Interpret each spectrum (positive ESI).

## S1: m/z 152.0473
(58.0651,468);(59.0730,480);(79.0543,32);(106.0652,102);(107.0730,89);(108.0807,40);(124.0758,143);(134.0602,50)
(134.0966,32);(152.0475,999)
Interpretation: Composition C6H11KNO+; not identified further. Another ion of the same compound would help confirm this. (p = 0.97). Retention time: 515 s. Collision energy 35.
Annotated peaks: 58.0651 C3H8N+ (loss of C3H3KO); 79.0543 C6H7+ (loss of H4KNO); 152.0475 C6H11KNO+ (precursor)

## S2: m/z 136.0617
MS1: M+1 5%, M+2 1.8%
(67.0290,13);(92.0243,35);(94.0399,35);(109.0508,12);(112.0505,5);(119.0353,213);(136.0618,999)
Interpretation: Putatively Adenine (C5H5N5, [M+H]+): n1c[nH]c2ncnc(N)c12. (Imidazopyrimidines). Retention time: 515 s. Collision energy 35.
Annotated peaks: 67.0290 C3H3N2+ (loss of C2H3N3); 92.0243 C4H2N3+ (loss of CH4N2); 94.0399 C4H4N3+ (loss of CH2N2); 109.0508 C4H5N4+ (loss of HCN); 119.0353 C5H3N4+ (loss of NH3); 136.0618 C5H6N5+ (precursor)

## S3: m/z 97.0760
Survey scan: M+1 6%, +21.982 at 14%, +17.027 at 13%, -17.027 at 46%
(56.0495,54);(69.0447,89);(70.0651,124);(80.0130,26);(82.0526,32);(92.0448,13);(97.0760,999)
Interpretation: Composition C5H9N2+; not identified further. (p = 1.00). Retention time: 516 s. Collision energy 35.
Annotated peaks: 56.0495 C3H6N+ (loss of C2H3N); 69.0447 C3H5N2+ (loss of C2H4); 70.0651 C4H8N+ (loss of HCN); 97.0760 C5H9N2+ (precursor)

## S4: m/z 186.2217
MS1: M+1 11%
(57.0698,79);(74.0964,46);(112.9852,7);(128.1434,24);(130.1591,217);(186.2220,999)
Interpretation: Composition C12H28N+; not identified further. Likely class: Organonitrogen compounds. (p = 1.00). Retention time: 516 s. Collision energy 35.
Annotated peaks: 57.0698 C4H9+; 74.0964 C4H12N+; 128.1434 C8H18N+ (loss of C4H10); 130.1591 C8H20N+ (loss of C4H8); 186.2220 C12H28N+ (precursor)

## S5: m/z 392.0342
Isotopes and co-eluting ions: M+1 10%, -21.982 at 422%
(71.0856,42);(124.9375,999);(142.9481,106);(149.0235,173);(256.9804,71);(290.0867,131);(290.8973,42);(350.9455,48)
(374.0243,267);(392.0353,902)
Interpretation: Not annotated. Retention time: 517 s. Collision energy 35.

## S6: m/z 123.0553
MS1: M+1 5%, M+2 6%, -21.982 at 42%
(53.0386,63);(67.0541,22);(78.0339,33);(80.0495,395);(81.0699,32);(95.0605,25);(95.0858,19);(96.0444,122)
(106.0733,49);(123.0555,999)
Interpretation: [M+H]+ of C6H6N2O. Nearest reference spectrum Nicotinamide, NC(=O)c1cccnc1; the fit is partial, so an isomer is as likely. Belongs to Organoheterocyclic compounds / Pyridines and derivatives. Retention time: 518 s. Collision energy 35.
Annotated peaks: 53.0386 C4H5+ (loss of C2H2N2O); 78.0339 C5H4N+ (loss of CH3NO); 80.0495 C5H6N+ (loss of HNCO); 96.0444 C5H6NO+ (loss of HCN); 123.0555 C6H7N2O+ (precursor)

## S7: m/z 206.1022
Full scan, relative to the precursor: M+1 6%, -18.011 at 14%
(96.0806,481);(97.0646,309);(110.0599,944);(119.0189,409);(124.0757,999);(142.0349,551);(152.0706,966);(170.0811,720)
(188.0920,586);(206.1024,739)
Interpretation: C8H16NO5+; most likely C8H15NO5 as [M+H]+. No structure assigned. (p = 0.99). Retention time: 518 s. Collision energy 35.
Chance of each structure for C8H15NO5 [M+H]+: NC(CCC(=O)O)C(O)CCC(=O)O (in silico): 6%; 3-amino-4-hydroxyoctanedioic acid, NC(CC(=O)O)C(O)CCCC(=O)O: 3%; NC(CCCC(=O)O)C(O)CC(=O)O (in silico): 3%; none of these: 88%
Annotated peaks: 96.0806 C6H10N+; 97.0646 C6H9O+; 110.0599 C6H8NO+ (loss of C2H8O4); 124.0757 C7H10NO+ (loss of CH6O4); 152.0706 C8H10NO2+ (loss of 3 H2O); 170.0811 C8H12NO3+ (loss of 2 H2O); 188.0920 C8H14NO4+ (loss of H2O); 206.1024 C8H16NO5+ (precursor)

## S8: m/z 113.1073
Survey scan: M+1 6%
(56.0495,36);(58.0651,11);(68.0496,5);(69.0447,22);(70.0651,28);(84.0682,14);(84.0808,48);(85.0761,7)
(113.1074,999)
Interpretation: [M+H]+ of 1,4-Diazabicyclo[2.2.2]octane (C6H12N2); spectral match. C1CN2CCN1CC2. Class: Diazinanes. Retention time: 519 s. Collision energy 35.
Annotated peaks: 56.0495 C3H6N+ (loss of C3H7N); 58.0651 C3H8N+ (loss of C3H5N); 70.0651 C4H8N+ (loss of C2H5N); 84.0808 C5H10N+ (loss of CH3N); 113.1074 C6H13N2+ (precursor)

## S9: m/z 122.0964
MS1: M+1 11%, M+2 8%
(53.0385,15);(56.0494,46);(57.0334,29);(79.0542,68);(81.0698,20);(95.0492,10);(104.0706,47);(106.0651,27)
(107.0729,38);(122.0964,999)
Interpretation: C8H12N+; most likely C8H11N as [M+H]+. No structure assigned. Likely class: Pyridines and derivatives. (p = 0.96). Retention time: 519 s. Collision energy 35.
Chance of each structure for C8H11N [M+H]+: 2,4,6-Trimethylpyridine, Cc1cc(C)nc(C)c1: 40%; 2,3,6-trimethylpyridine, Cc1ccc(C)c(C)n1: 6%; none of these: 54%
Annotated peaks: 53.0385 C4H5+ (loss of C4H7N); 56.0494 C3H6N+ (loss of C5H6); 79.0542 C6H7+ (loss of C2H5N); 81.0698 C6H9+ (loss of C2H3N); 106.0651 C7H8N+ (loss of CH4); 107.0729 C7H9N+•; 122.0964 C8H12N+ (precursor)

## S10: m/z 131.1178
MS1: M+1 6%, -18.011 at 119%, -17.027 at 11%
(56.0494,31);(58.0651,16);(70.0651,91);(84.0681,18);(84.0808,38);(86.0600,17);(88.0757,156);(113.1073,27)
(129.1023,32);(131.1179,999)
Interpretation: [M+H]+ of C6H14N2O. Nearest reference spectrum 1-Piperazineethanol, OCCN1CCNCC1; the fit is partial, so an isomer is as likely. Retention time: 519 s. Collision energy 35.
Annotated peaks: 56.0494 C3H6N+ (loss of C3H9NO); 58.0651 C3H8N+ (loss of C3H7NO); 70.0651 C4H8N+ (loss of C2H7NO); 84.0808 C5H10N+ (loss of CH5NO); 88.0757 C4H10NO+ (loss of C2H5N); 113.1073 C6H13N2+ (loss of H2O); 131.1179 C6H15N2O+ (precursor)

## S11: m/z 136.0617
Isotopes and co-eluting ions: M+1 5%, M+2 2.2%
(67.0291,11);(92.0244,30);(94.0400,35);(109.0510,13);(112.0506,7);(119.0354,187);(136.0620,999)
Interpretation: Level 2: Adenine | C5H5N5 | [M+H]+ | Nc1ncnc2[nH]cnc12. Compound class: Imidazopyrimidines. Retention time: 520 s. Collision energy 35.
Annotated peaks: 67.0291 C3H3N2+ (loss of C2H3N3); 92.0244 C4H2N3+ (loss of CH4N2); 94.0400 C4H4N3+ (loss of CH2N2); 109.0510 C4H5N4+ (loss of HCN); 119.0354 C5H3N4+ (loss of NH3); 136.0620 C5H6N5+ (precursor)

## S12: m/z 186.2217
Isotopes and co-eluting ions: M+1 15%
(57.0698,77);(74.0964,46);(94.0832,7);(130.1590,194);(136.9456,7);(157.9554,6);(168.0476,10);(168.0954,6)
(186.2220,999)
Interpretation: Composition C12H28N+; not identified further. Likely class: Organonitrogen compounds. (p = 1.00). Retention time: 520 s. Collision energy 35.
Annotated peaks: 57.0698 C4H9+; 74.0964 C4H12N+; 130.1590 C8H20N+ (loss of C4H8); 186.2220 C12H28N+ (precursor)

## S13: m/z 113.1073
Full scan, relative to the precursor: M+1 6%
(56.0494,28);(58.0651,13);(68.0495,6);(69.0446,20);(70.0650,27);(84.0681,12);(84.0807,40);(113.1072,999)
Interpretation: [M+H]+, C6H12N2, C1CN2CCN1CC2, 1,4-Diazabicyclo[2.2.2]octane [level 2]. Compound class: Diazinanes. Retention time: 523 s. Collision energy 35.
Annotated peaks: 56.0494 C3H6N+ (loss of C3H7N); 58.0651 C3H8N+ (loss of C3H5N); 70.0650 C4H8N+ (loss of C2H5N); 84.0807 C5H10N+ (loss of CH3N); 113.1072 C6H13N2+ (precursor)

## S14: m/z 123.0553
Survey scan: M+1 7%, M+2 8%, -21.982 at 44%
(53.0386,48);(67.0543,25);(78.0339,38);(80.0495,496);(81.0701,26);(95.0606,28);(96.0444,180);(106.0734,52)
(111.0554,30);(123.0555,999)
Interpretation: Level 2: Nicotinamide | C6H6N2O | [M+H]+ | NC(=O)c1cccnc1 The isomer Isonicotinamide (NC(=O)c1ccncc1) fits about as well. (Organoheterocyclic compounds > Pyridines and derivatives). Retention time: 523 s. Collision energy 35.
Annotated peaks: 53.0386 C4H5+ (loss of C2H2N2O); 78.0339 C5H4N+ (loss of CH3NO); 80.0495 C5H6N+ (loss of HNCO); 96.0444 C5H6NO+ (loss of HCN); 123.0555 C6H7N2O+ (precursor)

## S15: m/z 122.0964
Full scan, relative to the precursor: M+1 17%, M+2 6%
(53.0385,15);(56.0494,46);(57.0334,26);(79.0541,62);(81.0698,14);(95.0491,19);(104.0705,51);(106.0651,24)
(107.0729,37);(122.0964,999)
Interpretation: C8H12N+; most likely C8H11N as [M+H]+. No structure assigned. Likely class: Pyridines and derivatives. (p = 0.95). Retention time: 523 s. Collision energy 35.
Chance of each structure for C8H11N [M+H]+: 2,4,6-Trimethylpyridine, Cc1cc(C)nc(C)c1: 40%; 2,3,6-trimethylpyridine, Cc1ccc(C)c(C)n1: 6%; none of these: 54%
Annotated peaks: 53.0385 C4H5+ (loss of C4H7N); 56.0494 C3H6N+ (loss of C5H6); 79.0541 C6H7+ (loss of C2H5N); 81.0698 C6H9+ (loss of C2H3N); 106.0651 C7H8N+ (loss of CH4); 107.0729 C7H9N+•; 122.0964 C8H12N+ (precursor)

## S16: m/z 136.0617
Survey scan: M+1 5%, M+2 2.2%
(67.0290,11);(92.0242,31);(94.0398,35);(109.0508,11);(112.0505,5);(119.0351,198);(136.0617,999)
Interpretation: C5H5N5, seen as [M+H]+. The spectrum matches Adenine, Nc1ncnc2[nH]cnc12 (MSI level 2). Belongs to Organoheterocyclic compounds / Imidazopyrimidines. Retention time: 524 s. Collision energy 35.
Annotated peaks: 67.0290 C3H3N2+ (loss of C2H3N3); 92.0242 C4H2N3+ (loss of CH4N2); 94.0398 C4H4N3+ (loss of CH2N2); 109.0508 C4H5N4+ (loss of HCN); 119.0351 C5H3N4+ (loss of NH3); 136.0617 C5H6N5+ (precursor)

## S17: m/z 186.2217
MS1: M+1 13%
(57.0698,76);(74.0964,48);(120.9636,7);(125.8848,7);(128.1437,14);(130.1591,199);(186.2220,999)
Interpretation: Composition C12H28N+; not identified further. Likely class: Organonitrogen compounds. (p = 1.00). Retention time: 525 s. Collision energy 35.
Annotated peaks: 57.0698 C4H9+; 74.0964 C4H12N+; 128.1437 C8H18N+ (loss of C4H10); 130.1591 C8H20N+ (loss of C4H8); 186.2220 C12H28N+ (precursor)

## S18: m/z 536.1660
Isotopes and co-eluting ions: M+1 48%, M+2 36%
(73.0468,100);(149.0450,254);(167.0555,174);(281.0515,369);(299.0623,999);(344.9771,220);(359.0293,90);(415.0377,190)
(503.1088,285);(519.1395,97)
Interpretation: Not annotated. Retention time: 526 s. Collision energy 35.

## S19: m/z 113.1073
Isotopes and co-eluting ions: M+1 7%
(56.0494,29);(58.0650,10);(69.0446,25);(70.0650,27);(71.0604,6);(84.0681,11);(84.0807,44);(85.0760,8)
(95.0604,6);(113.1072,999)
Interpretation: Putatively 1,4-Diazabicyclo[2.2.2]octane (C6H12N2, [M+H]+): C1CN2CCN1CC2. Belongs to Diazinanes. Retention time: 527 s. Collision energy 35.
Annotated peaks: 56.0494 C3H6N+ (loss of C3H7N); 58.0650 C3H8N+ (loss of C3H5N); 70.0650 C4H8N+ (loss of C2H5N); 84.0807 C5H10N+ (loss of CH3N); 113.1072 C6H13N2+ (precursor)

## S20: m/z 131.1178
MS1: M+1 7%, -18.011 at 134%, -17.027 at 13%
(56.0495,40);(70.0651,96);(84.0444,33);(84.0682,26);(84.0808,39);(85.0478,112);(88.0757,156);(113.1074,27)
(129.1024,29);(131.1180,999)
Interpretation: Composition C6H15N2O+; not identified further. Likely class: Diazinanes. May be an in-source fragment. (p = 1.00). Retention time: 528 s. Collision energy 35.
Annotated peaks: 56.0495 C3H6N+ (loss of C3H9NO); 70.0651 C4H8N+ (loss of C2H7NO); 84.0808 C5H10N+ (loss of CH5NO); 88.0757 C4H10NO+ (loss of C2H5N); 113.1074 C6H13N2+ (loss of H2O); 131.1180 C6H15N2O+ (precursor)

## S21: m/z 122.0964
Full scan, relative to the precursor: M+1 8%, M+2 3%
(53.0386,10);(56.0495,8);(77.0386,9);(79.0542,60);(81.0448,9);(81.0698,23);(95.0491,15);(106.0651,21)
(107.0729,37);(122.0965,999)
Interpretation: Composition C8H12N+; not identified further. Likely class: Pyridines and derivatives. (p = 1.00). Retention time: 528 s. Collision energy 35.
Annotated peaks: 53.0386 C4H5+ (loss of C4H7N); 56.0495 C3H6N+ (loss of C5H6); 77.0386 C6H5+ (loss of C2H7N); 79.0542 C6H7+ (loss of C2H5N); 81.0698 C6H9+ (loss of C2H3N); 106.0651 C7H8N+ (loss of CH4); 107.0729 C7H9N+•; 122.0965 C8H12N+ (precursor)

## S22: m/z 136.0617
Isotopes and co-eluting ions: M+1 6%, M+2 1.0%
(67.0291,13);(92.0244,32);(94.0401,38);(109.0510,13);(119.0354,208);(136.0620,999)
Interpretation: Adenine, C5H5N5, [M+H]+, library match (level 2). SMILES Nc1ncnc2[nH]cnc12. Compound class: Organoheterocyclic compounds > Imidazopyrimidines. Retention time: 528 s. Collision energy 35.
Annotated peaks: 67.0291 C3H3N2+ (loss of C2H3N3); 92.0244 C4H2N3+ (loss of CH4N2); 94.0401 C4H4N3+ (loss of CH2N2); 109.0510 C4H5N4+ (loss of HCN); 119.0354 C5H3N4+ (loss of NH3); 136.0620 C5H6N5+ (precursor)

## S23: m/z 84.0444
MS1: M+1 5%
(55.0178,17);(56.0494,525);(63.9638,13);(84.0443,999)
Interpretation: Composition C4H6NO+; not identified further. May be an in-source fragment. (p = 0.97). Retention time: 528 s. Collision energy 35.
Annotated peaks: 56.0494 C3H6N+ (loss of CO); 84.0443 C4H6NO+ (precursor)

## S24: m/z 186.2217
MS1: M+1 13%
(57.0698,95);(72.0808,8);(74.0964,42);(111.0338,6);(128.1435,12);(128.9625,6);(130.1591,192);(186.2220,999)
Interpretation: Putatively Tributylamine (C12H27N, [M+H]+): CCCCN(CCCC)CCCC. Retention time: 530 s. Collision energy 35.
Annotated peaks: 57.0698 C4H9+; 72.0808 C4H10N+; 74.0964 C4H12N+; 128.1435 C8H18N+ (loss of C4H10); 130.1591 C8H20N+ (loss of C4H8); 186.2220 C12H28N+ (precursor)

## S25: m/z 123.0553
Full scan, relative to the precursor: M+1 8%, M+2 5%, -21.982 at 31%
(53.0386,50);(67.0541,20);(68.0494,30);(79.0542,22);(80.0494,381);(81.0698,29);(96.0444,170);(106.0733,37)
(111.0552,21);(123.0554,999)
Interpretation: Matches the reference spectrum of Nicotinamide. Formula C6H6N2O, ion [M+H]+, structure NC(=O)c1cccnc1. (Organoheterocyclic compounds > Pyridines and derivatives). Retention time: 530 s. Collision energy 35.
Annotated peaks: 53.0386 C4H5+ (loss of C2H2N2O); 68.0494 C4H6N+ (loss of C2HNO); 80.0494 C5H6N+ (loss of HNCO); 96.0444 C5H6NO+ (loss of HCN); 123.0554 C6H7N2O+ (precursor)

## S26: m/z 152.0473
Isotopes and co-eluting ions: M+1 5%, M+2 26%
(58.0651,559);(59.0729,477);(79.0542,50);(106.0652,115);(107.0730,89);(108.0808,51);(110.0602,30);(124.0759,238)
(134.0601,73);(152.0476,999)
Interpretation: Composition C6H11KNO+; not identified further. Another ion of the same compound would help confirm this. (p = 0.98). Retention time: 530 s. Collision energy 35.
Annotated peaks: 58.0651 C3H8N+ (loss of C3H3KO); 79.0542 C6H7+ (loss of H4KNO); 152.0476 C6H11KNO+ (precursor)

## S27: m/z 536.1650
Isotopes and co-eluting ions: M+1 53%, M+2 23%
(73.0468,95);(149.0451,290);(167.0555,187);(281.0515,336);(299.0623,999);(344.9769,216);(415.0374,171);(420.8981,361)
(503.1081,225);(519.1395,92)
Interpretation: No annotation. Retention time: 530 s. Collision energy 35.

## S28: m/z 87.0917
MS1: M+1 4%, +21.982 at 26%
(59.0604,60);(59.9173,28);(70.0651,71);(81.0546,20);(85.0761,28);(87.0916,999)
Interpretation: C4H11N2+; most likely C4H10N2 as [M+H]+. No structure assigned. (p = 0.77). Retention time: 531 s. Collision energy 35.
Chance of each structure for C4H10N2 [M+H]+: 1-ethenyl-1-ethylhydrazine, C=CN(N)CC: 12%; 1-methyl-1-prop-1-en-2-ylhydrazine, C=C(C)N(C)N: 8%; (3-methylaziridin-2-yl)methanamine, CC1NC1CN: 5%; none of these: 75%
Annotated peaks: 59.0604 C2H7N2+ (loss of C2H4); 70.0651 C4H8N+ (loss of NH3); 87.0916 C4H11N2+ (precursor)

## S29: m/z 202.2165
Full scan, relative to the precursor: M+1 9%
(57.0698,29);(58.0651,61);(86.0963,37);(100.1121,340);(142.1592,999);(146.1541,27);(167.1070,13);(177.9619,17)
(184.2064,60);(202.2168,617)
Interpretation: C12H28NO+; most likely C12H27NO as [M+H]+. No structure assigned. (p = 0.96). Retention time: 531 s. Collision energy 35.
Chance of each structure for C12H27NO [M+H]+: 4-(dibutylamino)butan-2-ol, CCCCN(CCCC)CCC(C)O (in silico): 16%; none of these: 84%
Annotated peaks: 58.0651 C3H8N+; 100.1121 C6H14N+; 142.1592 C9H20N+ (loss of C3H8O); 184.2064 C12H26N+ (loss of H2O); 202.2168 C12H28NO+ (precursor)

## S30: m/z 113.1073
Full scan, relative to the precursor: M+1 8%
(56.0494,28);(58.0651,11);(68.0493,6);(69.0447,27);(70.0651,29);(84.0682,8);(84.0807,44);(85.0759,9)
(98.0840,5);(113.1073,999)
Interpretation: Formula C6H12N2, ion [M+H]+. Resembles 1,4-Diazabicyclo[2.2.2]octane (N12CCN(CC1)CC2) but not peak for peak; possibly an isomer. Compound class: Diazinanes. Retention time: 532 s. Collision energy 35.
Annotated peaks: 56.0494 C3H6N+ (loss of C3H7N); 58.0651 C3H8N+ (loss of C3H5N); 70.0651 C4H8N+ (loss of C2H5N); 84.0807 C5H10N+ (loss of CH3N); 113.1073 C6H13N2+ (precursor)

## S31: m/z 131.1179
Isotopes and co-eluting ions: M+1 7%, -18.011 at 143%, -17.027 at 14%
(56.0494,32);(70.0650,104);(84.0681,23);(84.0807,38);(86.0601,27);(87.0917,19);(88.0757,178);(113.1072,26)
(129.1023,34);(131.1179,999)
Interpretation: C6H14N2O, [M+H]+: 1-Piperazineethanol or an isomer (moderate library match). OCCN1CCNCC1. Retention time: 532 s. Collision energy 35.
Annotated peaks: 56.0494 C3H6N+ (loss of C3H9NO); 70.0650 C4H8N+ (loss of C2H7NO); 84.0807 C5H10N+ (loss of CH5NO); 88.0757 C4H10NO+ (loss of C2H5N); 113.1072 C6H13N2+ (loss of H2O); 131.1179 C6H15N2O+ (precursor)

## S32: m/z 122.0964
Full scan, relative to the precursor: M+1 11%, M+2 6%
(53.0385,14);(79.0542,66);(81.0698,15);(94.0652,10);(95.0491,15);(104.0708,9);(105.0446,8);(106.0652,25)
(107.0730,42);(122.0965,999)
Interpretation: C8H12N+; most likely C8H11N as [M+H]+. No structure assigned. Likely class: Pyridines and derivatives. (p = 0.98). Retention time: 532 s. Collision energy 35.
Chance of each structure for C8H11N [M+H]+: 2,4,6-Trimethylpyridine, Cc1cc(C)nc(C)c1: 41%; 2,3,6-trimethylpyridine, Cc1ccc(C)c(C)n1: 6%; none of these: 53%
Annotated peaks: 53.0385 C4H5+ (loss of C4H7N); 79.0542 C6H7+ (loss of C2H5N); 81.0698 C6H9+ (loss of C2H3N); 94.0652 C6H8N+ (loss of C2H4); 106.0652 C7H8N+ (loss of CH4); 107.0730 C7H9N+•; 122.0965 C8H12N+ (precursor)

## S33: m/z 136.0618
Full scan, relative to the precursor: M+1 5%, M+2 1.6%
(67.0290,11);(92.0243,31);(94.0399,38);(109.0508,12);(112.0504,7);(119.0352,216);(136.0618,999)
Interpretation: Putatively Adenine (C5H5N5, [M+H]+): Nc1ncnc2[nH]cnc12. Compound class: Organoheterocyclic compounds / Imidazopyrimidines. Retention time: 533 s. Collision energy 35.
Annotated peaks: 67.0290 C3H3N2+ (loss of C2H3N3); 92.0243 C4H2N3+ (loss of CH4N2); 94.0399 C4H4N3+ (loss of CH2N2); 109.0508 C4H5N4+ (loss of HCN); 119.0352 C5H3N4+ (loss of NH3); 136.0618 C5H6N5+ (precursor)

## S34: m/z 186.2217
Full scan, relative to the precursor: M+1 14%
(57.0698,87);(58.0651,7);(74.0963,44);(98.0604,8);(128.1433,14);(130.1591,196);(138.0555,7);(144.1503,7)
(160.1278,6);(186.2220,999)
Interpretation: Composition C12H28N+; not identified further. Likely class: Organonitrogen compounds. (p = 1.00). Retention time: 534 s. Collision energy 35.
Annotated peaks: 57.0698 C4H9+; 74.0963 C4H12N+; 128.1433 C8H18N+ (loss of C4H10); 130.1591 C8H20N+ (loss of C4H8); 186.2220 C12H28N+ (precursor)

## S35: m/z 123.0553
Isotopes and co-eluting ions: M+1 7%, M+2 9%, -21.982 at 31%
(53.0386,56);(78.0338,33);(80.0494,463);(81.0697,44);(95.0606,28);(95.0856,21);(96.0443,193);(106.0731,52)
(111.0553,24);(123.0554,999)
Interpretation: Level 2: Nicotinamide | C6H6N2O | [M+H]+ | c1ccncc1C(N)=O Could also be Isonicotinamide (NC(=O)c1ccncc1). Compound class: Organoheterocyclic compounds / Pyridines and derivatives. Retention time: 534 s. Collision energy 35.
Annotated peaks: 53.0386 C4H5+ (loss of C2H2N2O); 78.0338 C5H4N+ (loss of CH3NO); 80.0494 C5H6N+ (loss of HNCO); 96.0443 C5H6NO+ (loss of HCN); 123.0554 C6H7N2O+ (precursor)

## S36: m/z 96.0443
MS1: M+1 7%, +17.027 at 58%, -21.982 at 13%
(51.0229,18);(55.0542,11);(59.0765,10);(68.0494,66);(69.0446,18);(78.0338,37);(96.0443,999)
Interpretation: Composition C5H6NO+; not identified further. May be an in-source fragment. (p = 1.00). Retention time: 534 s. Collision energy 35.
Annotated peaks: 51.0229 C4H3+ (loss of CH3NO); 68.0494 C4H6N+ (loss of CO); 78.0338 C5H4N+ (loss of H2O); 96.0443 C5H6NO+ (precursor)

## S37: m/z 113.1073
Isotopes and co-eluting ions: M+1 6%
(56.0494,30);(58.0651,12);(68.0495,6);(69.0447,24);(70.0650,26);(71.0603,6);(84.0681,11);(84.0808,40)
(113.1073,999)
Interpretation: [M+H]+ of 1,4-Diazabicyclo[2.2.2]octane (C6H12N2); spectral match. C1CN2CCN1CC2. (Organoheterocyclic compounds > Diazinanes). Retention time: 536 s. Collision energy 35.
Annotated peaks: 56.0494 C3H6N+ (loss of C3H7N); 58.0651 C3H8N+ (loss of C3H5N); 70.0650 C4H8N+ (loss of C2H5N); 84.0808 C5H10N+ (loss of CH3N); 113.1073 C6H13N2+ (precursor)

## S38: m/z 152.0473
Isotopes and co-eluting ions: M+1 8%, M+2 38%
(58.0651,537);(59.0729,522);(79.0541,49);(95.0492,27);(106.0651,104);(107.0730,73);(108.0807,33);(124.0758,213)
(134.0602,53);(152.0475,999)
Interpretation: Composition C6H11KNO+; not identified further. Another ion of the same compound would help confirm this. (p = 0.98). Retention time: 536 s. Collision energy 35.
Annotated peaks: 58.0651 C3H8N+ (loss of C3H3KO); 79.0541 C6H7+ (loss of H4KNO); 95.0492 C6H7O+ (loss of H4KN); 152.0475 C6H11KNO+ (precursor)

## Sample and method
Organism or sample type: Homo sapiens
Mass spectrometer: Thermo Orbitrap Fusion Lumos Tribrid
Material: pre-infusion CD19 CAR-T cells
Method: HILIC positive mode
Clinical group: leukemia
Run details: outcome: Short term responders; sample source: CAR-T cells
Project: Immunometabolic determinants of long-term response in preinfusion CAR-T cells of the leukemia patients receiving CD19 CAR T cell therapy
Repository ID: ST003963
